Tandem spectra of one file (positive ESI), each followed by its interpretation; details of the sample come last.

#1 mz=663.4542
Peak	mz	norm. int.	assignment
1	251.047	3
2	327.078	28
3	383.141	46	C22H24O4P+
4	439.204	59	C26H32O4P+
5	495.266	100	C30H40O4P+ (loss of C12H24)
6	551.329	54	C34H48O4P+ (loss of C8H16)
7	607.392	32	C38H56O4P+ (loss of C4H8)
8	663.453	7	C42H64O4P+ (precursor)
Interpretation: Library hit: Tris(2,4-di-tert-butylphenyl)phosphate; C42H63O4P; [M+H]+; CC(C)(C)c1ccc(OP(=O)(Oc2ccc(C(C)(C)C)cc2C(C)(C)C)Oc2ccc(C(C)(C)C)cc2C(C)(C)C)c(C(C)(C)C)c1. Class: Organic acids and derivatives / Organic phosphoric acids and derivatives. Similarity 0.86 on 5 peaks. It comes off at 10.8 min.

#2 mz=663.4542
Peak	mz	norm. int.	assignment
1	327.078	27
2	383.141	41	C22H24O4P+
3	439.203	59	C26H32O4P+
4	495.266	100	C30H40O4P+ (loss of C12H24)
5	551.329	56	C34H48O4P+ (loss of C8H16)
6	607.391	31	C38H56O4P+ (loss of C4H8)
7	663.456	6	C42H64O4P+ (precursor)
Interpretation: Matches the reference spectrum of Tris(2,4-di-tert-butylphenyl)phosphate. Formula C42H63O4P, ion [M+H]+, structure CC(C)(C)c1ccc(OP(=O)(Oc2ccc(C(C)(C)C)cc2C(C)(C)C)Oc2ccc(C(C)(C)C)cc2C(C)(C)C)c(C(C)(C)C)c1. A positional isomer or stereoisomer could give the same spectrum. Class: Organic phosphoric acids and derivatives. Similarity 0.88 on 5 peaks. It comes off at 11.0 min.

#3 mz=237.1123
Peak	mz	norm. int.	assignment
1	83.049	8	C5H7O+ (loss of C8H10O3)
2	109.029	2
3	111.044	28	C6H7O2+ (loss of C7H10O2)
4	111.080	11	C7H11O+ (loss of C6H6O3)
5	125.023	8	C6H5O3+ (loss of C7H12O)
6	125.060	11	C7H9O2+ (loss of C6H8O2)
7	129.054	6	C6H9O3+ (loss of C7H8O)
8	135.044	6	C8H7O2+ (loss of C5H10O2)
9	139.039	2
10	149.096	7	C10H13O+ (loss of C3H4O3)
11	153.055	39	C8H9O3+ (loss of C5H8O)
12	160.069	3
13	163.039	10	C9H7O3+ (loss of C4H10O)
14	163.112	6	C11H15O+ (loss of C2H2O3)
15	177.091	3
16	178.060	2
17	178.098	7
18	181.050	65	C9H9O4+ (loss of C4H8)
19	181.123	9	C11H17O2+ (loss of C2O2)
20	191.107	27	C12H15O2+ (loss of CH2O2)
21	195.102	20	C11H15O3+ (loss of C2H2O)
22	209.117	100	C12H17O3+ (loss of CO)
23	219.102	16	C13H15O3+ (loss of H2O)
24	237.112	64	C13H17O4+ (precursor)
Interpretation: Ion formula C13H17O4+; adduct and structure open. (p = 0.99). It comes off at 10.5 min.

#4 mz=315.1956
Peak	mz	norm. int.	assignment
1	83.086	28	C6H11+
2	95.086	11	C7H11+
3	97.065	13	C6H9O+
4	107.086	16	C8H11+
5	111.080	12	C7H11O+
6	119.085	14	C9H11+ (loss of C11H16O3)
7	133.101	12	C10H13+ (loss of C10H14O3)
8	143.086	16	C11H11+ (loss of C9H16O3)
9	145.101	23	C11H13+ (loss of C9H14O3)
10	147.080	10	C10H11O+ (loss of C10H16O2)
11	149.060	9	C9H9O2+ (loss of C11H18O)
12	157.101	10	C12H13+ (loss of C8H14O3)
13	161.096	13	C11H13O+ (loss of C9H14O2)
14	171.080	10	C12H11O+ (loss of C8H16O2)
15	185.132	8	C14H17+ (loss of C6H10O3)
16	187.112	11	C13H15O+ (loss of C7H12O2)
17	189.091	12	C12H13O2+ (loss of C8H14O)
18	211.149	11	C16H19+ (loss of C4H8O3)
19	213.127	9	C15H17O+ (loss of C5H10O2)
20	213.148	8	C12H21O3+ (loss of C8H6)
21	229.195	7	C17H25+ (loss of C3H2O3)
22	233.154	8	C15H21O2+ (loss of C5H6O)
23	239.143	9	C17H19O+ (loss of C3H8O2)
24	255.174	14	C18H23O+ (loss of C2H4O2)
25	256.236	8
26	273.186	14	C18H25O2+ (loss of C2H2O)
27	297.184	79	C20H25O2+ (loss of H2O)
28	315.195	100	C20H27O3+ (precursor)
Interpretation: Ion formula C20H27O3+; adduct and structure open. (p = 0.99). It comes off at 10.2 min.

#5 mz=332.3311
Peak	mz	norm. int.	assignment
1	81.070	1
2	87.977	1
3	91.054	37	C7H7+
4	95.085	3	C7H11+
5	240.269	25	C16H34N+ (loss of C7H8)
6	279.231	3
7	296.256	1
8	332.331	100	C23H42N+ (precursor)
Interpretation: Ion formula C23H42N+; adduct and structure open. Likely class: Benzene and substituted derivatives. (p = 1.00). It comes off at 10.7 min.

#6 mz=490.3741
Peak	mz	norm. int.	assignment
1	86.097	3
2	104.107	99	C5H14NO+
3	132.102	25	C6H14NO2+
4	178.107	8	C7H16NO4+
5	426.142	3
6	490.375	100	C26H52NO7+ (precursor)
Interpretation: Ion formula C26H52NO7+; adduct and structure open. (p = 0.99). It comes off at 10.2 min.

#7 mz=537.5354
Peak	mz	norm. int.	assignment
1	253.264	3
2	254.248	11	C16H32NO+
3	271.274	2
4	281.295	29	C18H37N2+
5	282.279	100	C18H36NO+
6	299.305	21	C18H39N2O+
7	309.326	3
8	310.310	9	C20H40NO+
Interpretation: Ion formula C34H69N2O2+; adduct and structure open. Likely class: Fatty Acyls. (p = 1.00). It comes off at 11.1 min.

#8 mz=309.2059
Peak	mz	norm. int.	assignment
1	85.029	2
2	87.044	2
3	90.977	2
4	95.086	3
5	96.101	2
6	109.101	2
7	115.039	18	C5H7O3+ (loss of C13H22O)
8	119.086	3
9	121.101	5	C9H13+ (loss of C9H16O4)
10	133.101	9	C10H13+ (loss of C8H16O4)
11	137.060	5	C8H9O2+ (loss of C10H20O2)
12	139.075	2
13	161.097	2
14	165.055	26	C9H9O3+ (loss of C9H20O)
15	175.112	5	C12H15O+ (loss of C6H14O3)
16	179.107	5	C11H15O2+ (loss of C7H14O2)
17	193.123	17	C12H17O2+ (loss of C6H12O2)
18	199.149	3
19	203.106	3
20	216.857	2
21	221.117	100	C13H17O3+ (loss of C5H12O)
22	244.980	3
23	249.127	2
24	253.143	69	C14H21O4+ (loss of C4H8)
25	277.180	3
26	291.196	3
27	309.209	29	C18H29O4+ (precursor)
Interpretation: Ion formula C18H29O4+; adduct and structure open. (p = 0.99). It comes off at 10.1 min.

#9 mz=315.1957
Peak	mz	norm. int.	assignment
1	81.070	6	C6H9+
2	83.086	16	C6H11+
3	95.049	14	C6H7O+
4	95.086	5	C7H11+
5	105.033	5	C7H5O+
6	105.070	10	C8H9+
7	107.086	19	C8H11+
8	119.086	11	C9H11+ (loss of C11H16O3)
9	121.101	9	C9H13+ (loss of C11H14O3)
10	131.086	8	C10H11+ (loss of C10H16O3)
11	133.101	11	C10H13+ (loss of C10H14O3)
12	145.101	12	C11H13+ (loss of C9H14O3)
13	147.081	5	C10H11O+ (loss of C10H16O2)
14	149.060	28	C9H9O2+ (loss of C11H18O)
15	151.076	5	C9H11O2+ (loss of C11H16O)
16	157.101	13	C12H13+ (loss of C8H14O3)
17	161.096	9	C11H13O+ (loss of C9H14O2)
18	171.117	11	C13H15+ (loss of C7H12O3)
19	185.096	14	C13H13O+ (loss of C7H14O2)
20	185.132	9	C14H17+ (loss of C6H10O3)
21	197.132	5	C15H17+ (loss of C5H10O3)
22	199.112	10	C14H15O+ (loss of C6H12O2)
23	213.127	16	C15H17O+ (loss of C5H10O2)
24	235.995	5
25	255.175	5	C18H23O+ (loss of C2H4O2)
26	269.190	5	C19H25O+ (loss of CH2O2)
27	297.184	18	C20H25O2+ (loss of H2O)
28	315.195	100	C20H27O3+ (precursor)
Interpretation: Ion formula C20H27O3+; adduct and structure open. (p = 1.00). It comes off at 10.0 min.

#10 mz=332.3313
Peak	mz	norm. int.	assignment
1	80.948	1
2	83.876	1
3	91.054	38	C7H7+
4	149.060	1
5	157.106	1
6	240.269	24	C16H34N+ (loss of C7H8)
7	327.296	1
8	332.331	100	C23H42N+ (precursor)
Interpretation: Ion formula C23H42N+; adduct and structure open. Likely class: Benzene and substituted derivatives. (p = 1.00). It comes off at 10.8 min.

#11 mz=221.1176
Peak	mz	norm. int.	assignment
1	83.086	2	C6H11+ (loss of C7H6O3)
2	95.049	3	C6H7O+ (loss of C7H10O2)
3	95.085	2	C7H11+ (loss of C6H6O3)
4	111.044	4	C6H7O2+ (loss of C7H10O)
5	119.086	4	C9H11+ (loss of C4H6O3)
6	125.060	8	C7H9O2+ (loss of C6H8O)
7	129.055	2	C6H9O3+ (loss of C7H8)
8	133.101	4	C10H13+ (loss of C3H4O3)
9	135.080	2	C9H11O+ (loss of C4H6O2)
10	137.060	47	C8H9O2+ (loss of C5H8O)
11	137.096	3	C9H13O+ (loss of C4H4O2)
12	147.081	2	C10H11O+ (loss of C3H6O2)
13	147.117	2
14	151.076	4	C9H11O2+ (loss of C4H6O)
15	151.112	9	C10H15O+ (loss of C3H2O2)
16	156.970	1
17	161.096	2	C11H13O+ (loss of C2H4O2)
18	163.075	2	C10H11O2+ (loss of C3H6O)
19	165.055	38	C9H9O3+ (loss of C4H8)
20	165.091	13	C10H13O2+ (loss of C3H4O)
21	175.111	6	C12H15O+ (loss of CH2O2)
22	179.107	1
23	193.122	29	C12H17O2+ (loss of CO)
24	221.117	100	C13H17O3+ (precursor)
Interpretation: Ion formula C13H17O3+; adduct and structure open. (p = 1.00). It comes off at 10.2 min.

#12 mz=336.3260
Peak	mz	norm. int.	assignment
1	79.054	13	C6H7+
2	81.070	85	C6H9+
3	83.086	51	C6H11+
4	85.101	16	C6H13+
5	89.060	31
6	93.070	21	C7H9+
7	95.086	100	C7H11+
8	97.101	50	C7H13+
9	100.076	12	C5H10NO+
10	105.070	14	C8H9+
11	107.086	23	C8H11+
12	109.101	64	C8H13+
13	111.117	21	C8H15+
14	114.092	15	C6H12NO+
15	119.086	17	C9H11+
16	121.101	34	C9H13+
17	123.117	35	C9H15+
18	133.101	29	C10H13+
19	135.117	30	C10H15+
20	137.133	15	C10H17+ (loss of C12H25NO)
21	147.117	22	C11H15+ (loss of C11H27NO)
22	149.133	17	C11H17+ (loss of C11H25NO)
23	151.097	34
24	161.133	16	C12H17+ (loss of C10H25NO)
25	175.148	13	C13H19+ (loss of C9H23NO)
26	301.289	43	C22H37+ (loss of H2O + NH3)
27	319.300	72	C22H39O+ (loss of NH3)
28	336.327	33	C22H42NO+ (precursor)
Interpretation: Likely formula C22H41NO ([M+H]+, ion C22H42NO+). (p = 0.95). It comes off at 10.8 min.

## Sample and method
Source given for the study: environmental samples
Instrument: Q Exactive
Sample: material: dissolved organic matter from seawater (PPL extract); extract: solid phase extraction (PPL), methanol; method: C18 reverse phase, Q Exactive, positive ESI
Study: Lab ETNP 2017 and 2018
